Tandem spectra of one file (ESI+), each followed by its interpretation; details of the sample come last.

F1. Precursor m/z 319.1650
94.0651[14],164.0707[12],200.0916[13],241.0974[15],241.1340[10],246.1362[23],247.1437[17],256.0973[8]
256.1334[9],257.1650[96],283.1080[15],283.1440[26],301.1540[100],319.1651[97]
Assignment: C17H23N2O4+; most likely C17H22N2O4 as [M+H]+. No structure assigned. Estimated probability 0.88. It comes off at 133 s.
Assigned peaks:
- m/z 94.0651 C6H8N+
- m/z 164.0707 C9H10NO2+ (C8H13NO2 lost)
- m/z 200.0916 C9H14NO4+ (C8H9N lost)
- m/z 241.0974 C14H13N2O2+ (C3H10O2 lost)
- m/z 241.1340 C15H17N2O+ (C2H6O3 lost)
- m/z 246.1362 C14H18N2O2+•
- m/z 247.1437 C14H19N2O2+ (C3H4O2 lost)
- m/z 256.0973 C15H14NO3+ (C2H9NO lost)
- m/z 256.1334 C16H18NO2+ (CH5NO2 lost)
- m/z 257.1650 C16H21N2O+ (CH2O3 lost)
- m/z 283.1440 C17H19N2O2+ (2 H2O lost)
- m/z 301.1540 C17H21N2O3+ (H2O lost)
- m/z 319.1651 precursor

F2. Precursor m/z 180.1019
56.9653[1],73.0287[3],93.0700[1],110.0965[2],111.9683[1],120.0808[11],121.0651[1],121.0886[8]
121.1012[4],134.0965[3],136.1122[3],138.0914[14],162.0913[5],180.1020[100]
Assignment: Composition C10H14NO2+; not identified further. Estimated probability 0.99. It comes off at 138 s.
Assigned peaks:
- m/z 73.0287 C3H5O2+ (C7H9N lost)
- m/z 93.0700 C7H9+ (C3H5NO2 lost)
- m/z 110.0965 C7H12N+ (C3H2O2 lost)
- m/z 120.0808 C8H10N+ (C2H4O2 lost)
- m/z 121.0651 C8H9O+ (C2H5NO lost)
- m/z 121.0886 C8H11N+•
- m/z 121.1012 C9H13+ (CHNO2 lost)
- m/z 134.0965 C9H12N+ (CH2O2 lost)
- m/z 136.1122 C9H14N+ (CO2 lost)
- m/z 138.0914 C8H12NO+ (C2H2O lost)
- m/z 162.0913 C10H12NO+ (H2O lost)
- m/z 180.1020 precursor

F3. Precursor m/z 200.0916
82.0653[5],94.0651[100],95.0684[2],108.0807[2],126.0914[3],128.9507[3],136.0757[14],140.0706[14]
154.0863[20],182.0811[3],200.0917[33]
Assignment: Composition C9H14NO4+; not identified further. Estimated probability 1.00. It comes off at 142 s.
Assigned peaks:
- m/z 82.0653 C5H8N+ (C4H6O4 lost)
- m/z 94.0651 C6H8N+ (C3H6O4 lost)
- m/z 136.0757 C8H10NO+ (CH2O2 + H2O lost)
- m/z 140.0706 C7H10NO2+ (C2H4O2 lost)
- m/z 154.0863 C8H12NO2+ (CH2O2 lost)
- m/z 200.0917 precursor

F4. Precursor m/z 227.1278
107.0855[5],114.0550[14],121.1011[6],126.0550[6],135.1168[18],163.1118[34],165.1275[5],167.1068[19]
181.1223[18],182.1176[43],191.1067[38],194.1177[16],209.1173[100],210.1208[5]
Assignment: C12H19O4+; most likely C12H18O4 as [M+H]+. No structure assigned. Estimated probability 0.93. It comes off at 142 s.
Ranked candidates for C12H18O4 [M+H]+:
- CC1(CC(=O)O)CCC2C1C(=O)OC2(C)C: 0.07
- 2-butylidene-3-ethylidenehexanedioic acid, CC=C(CCC(=O)O)C(=CCCC)C(=O)O: 0.06
- other: 0.87
Assigned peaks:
- m/z 107.0855 C8H11+ (C4H8O4 lost)
- m/z 121.1011 C9H13+ (C3H6O4 lost)
- m/z 135.1168 C10H15+ (C2H4O4 lost)
- m/z 163.1118 C11H15O+ (CH2O2 + H2O lost)
- m/z 165.1275 C11H17O+ (CH2O3 lost)
- m/z 167.1068 C10H15O2+ (C2H4O2 lost)
- m/z 181.1223 C11H17O2+ (CH2O2 lost)
- m/z 191.1067 C12H15O2+ (2 H2O lost)
- m/z 209.1173 C12H17O3+ (H2O lost)

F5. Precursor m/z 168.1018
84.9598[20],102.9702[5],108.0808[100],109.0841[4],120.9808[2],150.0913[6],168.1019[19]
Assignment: C9H14NO2+; most likely C9H13NO2 as [M+H]+. No structure assigned. Estimated probability 0.99. It comes off at 143 s.
Assigned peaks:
- m/z 108.0808 C7H10N+ (C2H4O2 lost)
- m/z 150.0913 C9H12NO+ (H2O lost)
- m/z 168.1019 precursor

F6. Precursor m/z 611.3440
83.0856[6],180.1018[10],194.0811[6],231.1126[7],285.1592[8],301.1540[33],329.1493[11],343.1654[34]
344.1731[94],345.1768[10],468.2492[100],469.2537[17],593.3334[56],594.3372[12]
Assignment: C33H47N4O7+; most likely C33H46N4O7 as [M+H]+. No structure assigned. Likely class: Tetrapyrroles and derivatives. Estimated probability 0.97. It comes off at 154 s.
Assigned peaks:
- m/z 83.0856 C6H11+
- m/z 180.1018 C10H14NO2+
- m/z 194.0811 C10H12NO3+
- m/z 231.1126 C13H15N2O2+
- m/z 285.1592 C17H21N2O2+
- m/z 301.1540 C17H21N2O3+
- m/z 329.1493 C18H21N2O4+
- m/z 343.1654 C19H23N2O4+
- m/z 344.1731 C19H24N2O4+•
- m/z 468.2492 C26H34N3O5+ (C7H13NO2 lost)
- m/z 593.3334 C33H45N4O6+ (H2O lost)

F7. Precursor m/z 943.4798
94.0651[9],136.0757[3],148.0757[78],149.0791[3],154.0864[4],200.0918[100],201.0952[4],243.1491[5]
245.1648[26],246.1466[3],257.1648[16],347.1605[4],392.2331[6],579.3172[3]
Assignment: No annotation. It comes off at 159 s.

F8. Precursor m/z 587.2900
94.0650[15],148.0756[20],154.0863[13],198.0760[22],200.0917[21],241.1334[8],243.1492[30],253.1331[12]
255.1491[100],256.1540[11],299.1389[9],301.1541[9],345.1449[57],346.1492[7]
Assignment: C33H39N4O6+; most likely C33H38N4O6 as [M+H]+. No structure assigned. Likely class: Tetrapyrroles and derivatives. Estimated probability 0.93. It comes off at 161 s.
Assigned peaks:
- m/z 94.0650 C6H8N+
- m/z 148.0756 C9H10NO+
- m/z 154.0863 C8H12NO2+
- m/z 198.0760 C9H12NO4+
- m/z 200.0917 C9H14NO4+
- m/z 241.1334 C15H17N2O+
- m/z 243.1492 C15H19N2O+
- m/z 253.1331 C16H17N2O+
- m/z 255.1491 C16H19N2O+
- m/z 299.1389 C17H19N2O3+
- m/z 301.1541 C17H21N2O3+
- m/z 345.1449 C18H21N2O5+

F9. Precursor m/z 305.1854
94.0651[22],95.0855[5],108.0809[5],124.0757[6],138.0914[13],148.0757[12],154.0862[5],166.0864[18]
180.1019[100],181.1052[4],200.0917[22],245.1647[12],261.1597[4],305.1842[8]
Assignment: Ion formula probably C17H25N2O3+. Estimated probability 0.71. It comes off at 162 s.
Assigned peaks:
- m/z 94.0651 C6H8N+
- m/z 95.0855 C7H11+
- m/z 108.0809 C7H10N+ (C10H15NO3 lost)
- m/z 124.0757 C7H10NO+ (C10H15NO2 lost)
- m/z 138.0914 C8H12NO+ (C9H13NO2 lost)
- m/z 148.0757 C9H10NO+ (C8H15NO2 lost)
- m/z 154.0862 C8H12NO2+ (C9H13NO lost)
- m/z 166.0864 C9H12NO2+ (C8H13NO lost)
- m/z 180.1019 C10H14NO2+ (C7H11NO lost)
- m/z 245.1647 C15H21N2O+ (C2H4O2 lost)
- m/z 261.1597 C15H21N2O2+ (C2H4O lost)
- m/z 305.1842 precursor

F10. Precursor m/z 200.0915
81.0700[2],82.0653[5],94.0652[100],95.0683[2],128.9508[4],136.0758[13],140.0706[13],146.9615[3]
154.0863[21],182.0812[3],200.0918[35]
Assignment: Composition C9H14NO4+; not identified further. Estimated probability 1.00. It comes off at 163 s.
Assigned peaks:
- m/z 82.0653 C5H8N+ (C4H6O4 lost)
- m/z 94.0652 C6H8N+ (C3H6O4 lost)
- m/z 136.0758 C8H10NO+ (CH2O2 + H2O lost)
- m/z 140.0706 C7H10NO2+ (C2H4O2 lost)
- m/z 154.0863 C8H12NO2+ (CH2O2 lost)
- m/z 200.0918 precursor

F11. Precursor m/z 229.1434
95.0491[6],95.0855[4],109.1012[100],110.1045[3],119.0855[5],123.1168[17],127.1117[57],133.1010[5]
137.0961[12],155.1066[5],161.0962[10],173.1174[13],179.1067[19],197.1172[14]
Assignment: C12H21O4+; most likely C12H20O4 as [M+H]+. No structure assigned. Likely class: Keto acids and derivatives. Estimated probability 0.99. It comes off at 169 s.
Assigned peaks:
- m/z 95.0491 C6H7O+ (C6H14O3 lost)
- m/z 95.0855 C7H11+ (C5H10O4 lost)
- m/z 109.1012 C8H13+ (C4H8O4 lost)
- m/z 119.0855 C9H11+ (C3H10O4 lost)
- m/z 123.1168 C9H15+ (C3H6O4 lost)
- m/z 127.1117 C8H15O+ (C4H6O3 lost)
- m/z 133.1010 C10H13+ (C2H8O4 lost)
- m/z 137.0961 C9H13O+ (C3H8O3 lost)
- m/z 155.1066 C9H15O2+ (C3H6O2 lost)
- m/z 161.0962 C11H13O+ (CH8O3 lost)
- m/z 173.1174 C9H17O3+ (C3H4O lost)
- m/z 179.1067 C11H15O2+ (CH6O2 lost)
- m/z 197.1172 C11H17O3+ (CH4O lost)

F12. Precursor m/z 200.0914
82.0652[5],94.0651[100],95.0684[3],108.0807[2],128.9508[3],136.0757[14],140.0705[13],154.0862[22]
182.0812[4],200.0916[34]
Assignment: Composition C9H14NO4+; not identified further. Estimated probability 1.00. It comes off at 174 s.
Assigned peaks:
- m/z 82.0652 C5H8N+ (C4H6O4 lost)
- m/z 94.0651 C6H8N+ (C3H6O4 lost)
- m/z 136.0757 C8H10NO+ (CH2O2 + H2O lost)
- m/z 140.0705 C7H10NO2+ (C2H4O2 lost)
- m/z 154.0862 C8H12NO2+ (CH2O2 lost)
- m/z 200.0916 precursor

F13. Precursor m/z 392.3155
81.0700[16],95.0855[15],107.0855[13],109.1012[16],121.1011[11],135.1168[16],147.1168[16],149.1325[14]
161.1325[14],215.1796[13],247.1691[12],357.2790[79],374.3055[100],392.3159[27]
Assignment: Composition C24H42NO3+; not identified further. Estimated probability 1.00. It comes off at 188 s.
Assigned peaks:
- m/z 81.0700 C6H9+
- m/z 95.0855 C7H11+
- m/z 107.0855 C8H11+
- m/z 109.1012 C8H13+
- m/z 121.1011 C9H13+
- m/z 135.1168 C10H15+
- m/z 147.1168 C11H15+
- m/z 149.1325 C11H17+
- m/z 161.1325 C12H17+
- m/z 215.1796 C16H23+ (C8H19NO3 lost)
- m/z 247.1691 C16H23O2+ (C8H19NO lost)
- m/z 357.2790 C24H37O2+ (H2O + NH3 lost)
- m/z 374.3055 C24H40NO2+ (H2O lost)
- m/z 392.3159 precursor

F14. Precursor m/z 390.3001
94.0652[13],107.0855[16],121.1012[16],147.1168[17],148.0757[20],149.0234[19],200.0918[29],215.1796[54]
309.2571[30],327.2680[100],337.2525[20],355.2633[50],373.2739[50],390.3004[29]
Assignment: Composition C24H40NO3+; not identified further. Likely class: Steroids and steroid derivatives. Estimated probability 0.99. It comes off at 192 s.
Assigned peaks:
- m/z 94.0652 C6H8N+
- m/z 107.0855 C8H11+
- m/z 121.1012 C9H13+
- m/z 147.1168 C11H15+
- m/z 148.0757 C9H10NO+
- m/z 149.0234 C8H5O3+
- m/z 215.1796 C16H23+ (C8H17NO3 lost)
- m/z 309.2571 C23H33+ (CH7NO3 lost)
- m/z 327.2680 C23H35O+ (CH5NO2 lost)
- m/z 337.2525 C24H33O+ (2 H2O + NH3 lost)
- m/z 355.2633 C24H35O2+ (H2O + NH3 lost)
- m/z 373.2739 C24H37O3+ (NH3 lost)
- m/z 390.3004 precursor

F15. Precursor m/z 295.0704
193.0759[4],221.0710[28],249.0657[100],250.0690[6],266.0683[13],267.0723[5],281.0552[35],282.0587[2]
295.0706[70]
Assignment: Composition C16H11N2O4+; not identified further. Estimated probability 0.99. It comes off at 193 s.
Assigned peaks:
- m/z 193.0759 C13H9N2+ (C3H2O4 lost)
- m/z 221.0710 C14H9N2O+ (C2H2O3 lost)
- m/z 249.0657 C15H9N2O2+ (CH2O2 lost)
- m/z 266.0683 C15H10N2O3+•
- m/z 281.0552 C15H9N2O4+ (CH2 lost)
- m/z 295.0706 precursor

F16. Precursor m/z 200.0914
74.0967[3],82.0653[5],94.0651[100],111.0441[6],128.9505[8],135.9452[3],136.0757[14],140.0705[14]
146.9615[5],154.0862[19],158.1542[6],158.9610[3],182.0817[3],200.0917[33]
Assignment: Composition C9H14NO4+; not identified further. Estimated probability 1.00. It comes off at 197 s.
Assigned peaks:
- m/z 82.0653 C5H8N+ (C4H6O4 lost)
- m/z 94.0651 C6H8N+ (C3H6O4 lost)
- m/z 111.0441 C6H7O2+ (C3H7NO2 lost)
- m/z 136.0757 C8H10NO+ (CH2O2 + H2O lost)
- m/z 140.0705 C7H10NO2+ (C2H4O2 lost)
- m/z 154.0862 C8H12NO2+ (CH2O2 lost)
- m/z 200.0917 precursor

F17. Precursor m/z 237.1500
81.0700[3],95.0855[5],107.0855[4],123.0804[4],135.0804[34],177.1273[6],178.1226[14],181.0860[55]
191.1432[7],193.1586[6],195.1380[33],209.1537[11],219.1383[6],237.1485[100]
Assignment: Composition C14H21O3+; not identified further. Estimated probability 0.91. It comes off at 198 s.
Assigned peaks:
- m/z 81.0700 C6H9+ (C8H12O3 lost)
- m/z 95.0855 C7H11+ (C7H10O3 lost)
- m/z 107.0855 C8H11+ (C6H10O3 lost)
- m/z 123.0804 C8H11O+ (C6H10O2 lost)
- m/z 135.0804 C9H11O+ (C5H10O2 lost)
- m/z 177.1273 C12H17O+ (C2H4O2 lost)
- m/z 181.0860 C10H13O3+ (C4H8 lost)
- m/z 191.1432 C13H19O+ (CH2O2 lost)
- m/z 193.1586 C13H21O+ (CO2 lost)
- m/z 195.1380 C12H19O2+ (C2H2O lost)
- m/z 209.1537 C13H21O2+ (CO lost)
- m/z 219.1383 C14H19O2+ (H2O lost)
- m/z 237.1485 precursor

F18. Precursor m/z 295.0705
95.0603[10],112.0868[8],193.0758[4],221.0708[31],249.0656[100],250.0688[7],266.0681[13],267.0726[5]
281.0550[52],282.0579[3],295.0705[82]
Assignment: Composition C16H11N2O4+; not identified further. Estimated probability 0.99. It comes off at 204 s.
Assigned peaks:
- m/z 193.0758 C13H9N2+ (C3H2O4 lost)
- m/z 221.0708 C14H9N2O+ (C2H2O3 lost)
- m/z 249.0656 C15H9N2O2+ (CH2O2 lost)
- m/z 266.0681 C15H10N2O3+•
- m/z 281.0550 C15H9N2O4+ (CH2 lost)
- m/z 295.0705 precursor

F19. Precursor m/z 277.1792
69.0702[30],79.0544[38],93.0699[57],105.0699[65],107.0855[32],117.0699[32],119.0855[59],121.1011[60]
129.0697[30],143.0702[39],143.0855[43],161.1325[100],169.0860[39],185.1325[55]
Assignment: Level 3: related to the [M+H]+ ion of nandrolone, CC12CCC3C4=C(CCC3C1CCC2O)CC(=O)CC4, with +O -CH2 (+1.9793 Da). Likely C17H24O3, observed as [M+H]+. The formula is firmer than the structure. It comes off at 221 s.
Assigned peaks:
- m/z 79.0544 C6H7+ (C11H18O3 lost)
- m/z 93.0699 C7H9+ (C10H16O3 lost)
- m/z 105.0699 C8H9+ (C9H16O3 lost)
- m/z 107.0855 C8H11+ (C9H14O3 lost)
- m/z 117.0699 C9H9+ (C8H16O3 lost)
- m/z 119.0855 C9H11+ (C8H14O3 lost)
- m/z 121.1011 C9H13+ (C8H12O3 lost)
- m/z 129.0697 C10H9+ (C7H16O3 lost)
- m/z 143.0855 C11H11+ (C6H14O3 lost)
- m/z 161.1325 C12H17+ (C5H8O3 lost)
- m/z 185.1325 C14H17+ (C3H8O3 lost)

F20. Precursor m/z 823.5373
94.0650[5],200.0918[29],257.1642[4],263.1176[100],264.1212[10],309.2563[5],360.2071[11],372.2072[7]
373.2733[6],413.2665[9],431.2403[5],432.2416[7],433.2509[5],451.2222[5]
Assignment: Unknown. It comes off at 226 s.

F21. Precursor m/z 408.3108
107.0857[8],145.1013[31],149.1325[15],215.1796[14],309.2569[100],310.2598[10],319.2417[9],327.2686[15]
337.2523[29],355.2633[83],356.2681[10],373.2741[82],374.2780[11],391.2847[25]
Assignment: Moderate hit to 12-Ketolithocholic acid, CC(CCC(=O)O)C1CCC2C3CCC4CC(O)CCC4(C)C3CC(=O)C12C; C24H38O4 as [M+NH4]+. The formula is firmer than the structure. It comes off at 228 s.
Assigned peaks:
- m/z 107.0857 C8H11+
- m/z 145.1013 C11H13+
- m/z 149.1325 C11H17+
- m/z 215.1796 C16H23+ (C8H19NO4 lost)
- m/z 309.2569 C23H33+ (CH9NO4 lost)
- m/z 337.2523 C24H33O+ (H9NO3 lost)
- m/z 355.2633 C24H35O2+ (2 H2O + NH3 lost)
- m/z 373.2741 C24H37O3+ (H2O + NH3 lost)
- m/z 391.2847 C24H39O4+ (NH3 lost)

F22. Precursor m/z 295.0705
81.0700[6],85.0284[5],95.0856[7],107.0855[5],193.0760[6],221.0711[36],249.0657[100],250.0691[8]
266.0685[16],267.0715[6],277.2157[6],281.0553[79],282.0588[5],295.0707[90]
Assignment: Composition C16H11N2O4+; not identified further. Estimated probability 0.99. It comes off at 229 s.
Assigned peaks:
- m/z 85.0284 C4H5O2+
- m/z 193.0760 C13H9N2+ (C3H2O4 lost)
- m/z 221.0711 C14H9N2O+ (C2H2O3 lost)
- m/z 249.0657 C15H9N2O2+ (CH2O2 lost)
- m/z 266.0685 C15H10N2O3+•
- m/z 281.0553 C15H9N2O4+ (CH2 lost)
- m/z 295.0707 precursor

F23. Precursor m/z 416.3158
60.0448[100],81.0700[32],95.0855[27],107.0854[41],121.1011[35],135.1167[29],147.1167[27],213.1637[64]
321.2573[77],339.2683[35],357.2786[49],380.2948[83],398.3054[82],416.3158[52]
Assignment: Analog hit: Ser-DCA | CC(CCC(=O)NC(CO)C(=O)O)C1CCC2C3CCC4CC(O)CCC4(C)C3CC(O)C12C | [M+H-H2O]+ | delta -46.0055 | -CH2O2. Ion formula C26H42NO3+. The formula is firmer than the structure. It comes off at 229 s.
Assigned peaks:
- m/z 60.0448 C2H6NO+
- m/z 81.0700 C6H9+
- m/z 95.0855 C7H11+
- m/z 107.0854 C8H11+
- m/z 121.1011 C9H13+
- m/z 135.1167 C10H15+
- m/z 147.1167 C11H15+
- m/z 213.1637 C16H21+
- m/z 321.2573 C24H33+ (C2H9NO3 lost)
- m/z 339.2683 C24H35O+ (C2H7NO2 lost)
- m/z 380.2948 C26H38NO+ (2 H2O lost)
- m/z 398.3054 C26H40NO2+ (H2O lost)
- m/z 416.3158 precursor

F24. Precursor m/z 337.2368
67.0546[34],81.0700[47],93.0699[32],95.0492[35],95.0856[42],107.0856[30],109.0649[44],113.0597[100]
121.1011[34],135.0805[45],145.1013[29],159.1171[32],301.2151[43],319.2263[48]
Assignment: Composition C20H33O4+; not identified further. Estimated probability 0.99. It comes off at 237 s.
Assigned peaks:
- m/z 67.0546 C5H7+
- m/z 81.0700 C6H9+
- m/z 93.0699 C7H9+
- m/z 95.0492 C6H7O+
- m/z 95.0856 C7H11+
- m/z 107.0856 C8H11+
- m/z 109.0649 C7H9O+
- m/z 113.0597 C6H9O2+
- m/z 121.1011 C9H13+
- m/z 135.0805 C9H11O+
- m/z 145.1013 C11H13+ (C9H20O4 lost)
- m/z 159.1171 C12H15+ (C8H18O4 lost)
- m/z 301.2151 C20H29O2+ (2 H2O lost)
- m/z 319.2263 C20H31O3+ (H2O lost)

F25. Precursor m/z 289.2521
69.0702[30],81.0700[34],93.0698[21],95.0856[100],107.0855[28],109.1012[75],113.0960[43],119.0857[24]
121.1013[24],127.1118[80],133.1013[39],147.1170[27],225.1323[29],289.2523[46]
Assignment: Composition C20H33O+; not identified further. Estimated probability 1.00. It comes off at 238 s.
Assigned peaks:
- m/z 69.0702 C5H9+
- m/z 81.0700 C6H9+
- m/z 93.0698 C7H9+ (C13H24O lost)
- m/z 95.0856 C7H11+ (C13H22O lost)
- m/z 107.0855 C8H11+ (C12H22O lost)
- m/z 109.1012 C8H13+ (C12H20O lost)
- m/z 113.0960 C7H13O+ (C13H20 lost)
- m/z 119.0857 C9H11+ (C11H22O lost)
- m/z 121.1013 C9H13+ (C11H20O lost)
- m/z 127.1118 C8H15O+ (C12H18 lost)
- m/z 133.1013 C10H13+ (C10H20O lost)
- m/z 147.1170 C11H15+ (C9H18O lost)
- m/z 289.2523 precursor

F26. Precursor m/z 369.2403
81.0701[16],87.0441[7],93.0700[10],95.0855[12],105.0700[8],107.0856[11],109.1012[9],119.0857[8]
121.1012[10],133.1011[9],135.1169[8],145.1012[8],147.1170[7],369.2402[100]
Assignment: Composition C24H33O3+; not identified further. Estimated probability 1.00. It comes off at 246 s.
Assigned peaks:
- m/z 81.0701 C6H9+
- m/z 87.0441 C4H7O2+
- m/z 93.0700 C7H9+
- m/z 95.0855 C7H11+
- m/z 105.0700 C8H9+
- m/z 107.0856 C8H11+
- m/z 109.1012 C8H13+
- m/z 119.0857 C9H11+
- m/z 121.1012 C9H13+
- m/z 133.1011 C10H13+
- m/z 135.1169 C10H15+
- m/z 145.1012 C11H13+
- m/z 147.1170 C11H15+
- m/z 369.2402 precursor

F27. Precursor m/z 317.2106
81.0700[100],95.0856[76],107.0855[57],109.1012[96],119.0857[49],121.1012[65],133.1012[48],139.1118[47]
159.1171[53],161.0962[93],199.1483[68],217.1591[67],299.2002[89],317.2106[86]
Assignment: Composition C20H29O3+; not identified further. Estimated probability 1.00. It comes off at 247 s.
Assigned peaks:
- m/z 81.0700 C6H9+
- m/z 95.0856 C7H11+
- m/z 107.0855 C8H11+
- m/z 109.1012 C8H13+
- m/z 119.0857 C9H11+ (C11H18O3 lost)
- m/z 121.1012 C9H13+ (C11H16O3 lost)
- m/z 133.1012 C10H13+ (C10H16O3 lost)
- m/z 139.1118 C9H15O+ (C11H14O2 lost)
- m/z 159.1171 C12H15+ (C8H14O3 lost)
- m/z 161.0962 C11H13O+ (C9H16O2 lost)
- m/z 199.1483 C15H19+ (C5H10O3 lost)
- m/z 217.1591 C15H21O+ (C5H8O2 lost)
- m/z 299.2002 C20H27O2+ (H2O lost)
- m/z 317.2106 precursor

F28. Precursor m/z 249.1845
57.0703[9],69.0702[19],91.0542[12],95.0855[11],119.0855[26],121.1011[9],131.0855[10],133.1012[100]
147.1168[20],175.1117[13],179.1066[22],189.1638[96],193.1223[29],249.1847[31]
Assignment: Composition C16H25O2+; not identified further. Estimated probability 1.00. It comes off at 256 s.
Assigned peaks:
- m/z 57.0703 C4H9+ (C12H16O2 lost)
- m/z 69.0702 C5H9+ (C11H16O2 lost)
- m/z 91.0542 C7H7+ (C9H18O2 lost)
- m/z 95.0855 C7H11+ (C9H14O2 lost)
- m/z 119.0855 C9H11+ (C7H14O2 lost)
- m/z 121.1011 C9H13+ (C7H12O2 lost)
- m/z 131.0855 C10H11+ (C6H14O2 lost)
- m/z 133.1012 C10H13+ (C6H12O2 lost)
- m/z 147.1168 C11H15+ (C5H10O2 lost)
- m/z 175.1117 C12H15O+ (C4H10O lost)
- m/z 179.1066 C11H15O2+ (C5H10 lost)
- m/z 189.1638 C14H21+ (C2H4O2 lost)
- m/z 193.1223 C12H17O2+ (C4H8 lost)
- m/z 249.1847 precursor

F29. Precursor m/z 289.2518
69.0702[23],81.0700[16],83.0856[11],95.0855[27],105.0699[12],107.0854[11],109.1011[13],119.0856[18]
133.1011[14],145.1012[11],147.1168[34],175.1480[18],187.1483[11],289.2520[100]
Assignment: Composition C20H33O+; not identified further. Estimated probability 1.00. It comes off at 266 s.
Assigned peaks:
- m/z 69.0702 C5H9+
- m/z 81.0700 C6H9+
- m/z 83.0856 C6H11+
- m/z 95.0855 C7H11+ (C13H22O lost)
- m/z 105.0699 C8H9+ (C12H24O lost)
- m/z 107.0854 C8H11+ (C12H22O lost)
- m/z 109.1011 C8H13+ (C12H20O lost)
- m/z 119.0856 C9H11+ (C11H22O lost)
- m/z 133.1011 C10H13+ (C10H20O lost)
- m/z 145.1012 C11H13+ (C9H20O lost)
- m/z 147.1168 C11H15+ (C9H18O lost)
- m/z 175.1480 C13H19+ (C7H14O lost)
- m/z 187.1483 C14H19+ (C6H14O lost)
- m/z 289.2520 precursor

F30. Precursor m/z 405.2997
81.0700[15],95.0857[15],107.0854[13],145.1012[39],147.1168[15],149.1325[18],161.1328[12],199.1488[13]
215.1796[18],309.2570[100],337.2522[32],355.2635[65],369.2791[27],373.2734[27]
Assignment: Neutral formula C25H40O4 ([M+H]+); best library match methyl (3alpha)-3-hydroxy-12-oxocholan-24-oate, SMILES C1CC2(C)C(CCC3C2CC(=O)C2(C)C(C(C)CCC(=O)OC)CCC32)CC1O. Stereochemistry is not determined. It comes off at 269 s.
Assigned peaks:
- m/z 81.0700 C6H9+
- m/z 95.0857 C7H11+
- m/z 107.0854 C8H11+
- m/z 145.1012 C11H13+
- m/z 147.1168 C11H15+
- m/z 149.1325 C11H17+
- m/z 161.1328 C12H17+
- m/z 199.1488 C15H19+
- m/z 215.1796 C16H23+ (C9H18O4 lost)
- m/z 309.2570 C23H33+ (C2H8O4 lost)
- m/z 337.2522 C24H33O+ (CH8O3 lost)
- m/z 355.2635 C24H35O2+ (CH6O2 lost)
- m/z 369.2791 C25H37O2+ (2 H2O lost)
- m/z 373.2734 C24H37O3+ (CH4O lost)

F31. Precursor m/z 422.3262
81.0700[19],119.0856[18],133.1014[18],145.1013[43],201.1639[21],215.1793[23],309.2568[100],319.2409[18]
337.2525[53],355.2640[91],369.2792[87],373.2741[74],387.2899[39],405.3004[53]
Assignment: Composition C25H44NO4+; not identified further. Estimated probability 1.00. It comes off at 269 s.
Assigned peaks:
- m/z 81.0700 C6H9+
- m/z 119.0856 C9H11+
- m/z 133.1014 C10H13+
- m/z 145.1013 C11H13+
- m/z 201.1639 C15H21+
- m/z 215.1793 C16H23+
- m/z 309.2568 C23H33+ (C2H11NO4 lost)
- m/z 319.2409 C24H31+ (CH13NO4 lost)
- m/z 337.2525 C24H33O+ (CH11NO3 lost)
- m/z 355.2640 C24H35O2+ (CH9NO2 lost)
- m/z 369.2792 C25H37O2+ (2 H2O + NH3 lost)
- m/z 373.2741 C24H37O3+ (CH7NO lost)
- m/z 387.2899 C25H39O3+ (H2O + NH3 lost)
- m/z 405.3004 C25H41O4+ (NH3 lost)

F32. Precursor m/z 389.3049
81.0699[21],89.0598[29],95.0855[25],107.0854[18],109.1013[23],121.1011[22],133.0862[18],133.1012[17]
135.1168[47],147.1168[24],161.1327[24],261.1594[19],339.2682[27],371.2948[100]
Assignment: Composition C25H41O3+; not identified further. Likely class: Steroids and steroid derivatives. Estimated probability 1.00. It comes off at 269 s.
Ranked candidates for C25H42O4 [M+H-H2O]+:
- Methyl Deoxycholate, COC(=O)CCC(C)C1CCC2C3CCC4CC(O)CCC4(C)C3CC(O)C12C: 0.23
- COC1CCC2(C)C(CCC3C2CC(O)C2(C)C(C(C)CCC(=O)O)CCC32)C1: 0.03
- other: 0.74
Assigned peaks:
- m/z 81.0699 C6H9+
- m/z 95.0855 C7H11+
- m/z 107.0854 C8H11+
- m/z 109.1013 C8H13+
- m/z 121.1011 C9H13+
- m/z 133.1012 C10H13+
- m/z 135.1168 C10H15+
- m/z 147.1168 C11H15+
- m/z 161.1327 C12H17+
- m/z 339.2682 C24H35O+ (CH6O2 lost)
- m/z 371.2948 C25H39O2+ (H2O lost)

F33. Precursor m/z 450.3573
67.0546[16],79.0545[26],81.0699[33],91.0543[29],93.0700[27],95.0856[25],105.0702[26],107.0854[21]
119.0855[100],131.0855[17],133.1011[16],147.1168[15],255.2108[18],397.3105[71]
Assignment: C27H48NO4+; most likely C27H44O4 as [M+NH4]+. No structure assigned. Likely class: Steroids and steroid derivatives. Estimated probability 0.82. It comes off at 272 s.
Assigned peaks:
- m/z 67.0546 C5H7+
- m/z 79.0545 C6H7+
- m/z 81.0699 C6H9+
- m/z 91.0543 C7H7+
- m/z 93.0700 C7H9+
- m/z 95.0856 C7H11+
- m/z 105.0702 C8H9+
- m/z 107.0854 C8H11+
- m/z 119.0855 C9H11+
- m/z 131.0855 C10H11+
- m/z 133.1011 C10H13+
- m/z 147.1168 C11H15+
- m/z 397.3105 C27H41O2+ (2 H2O + NH3 lost)

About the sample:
Source given for the study: environmental samples
Mass spectrometer: Q Exactive
Preparation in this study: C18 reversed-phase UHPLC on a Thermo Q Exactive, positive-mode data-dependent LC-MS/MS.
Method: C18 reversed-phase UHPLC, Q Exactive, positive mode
Study: EMP 500 Metabolomics
MassIVE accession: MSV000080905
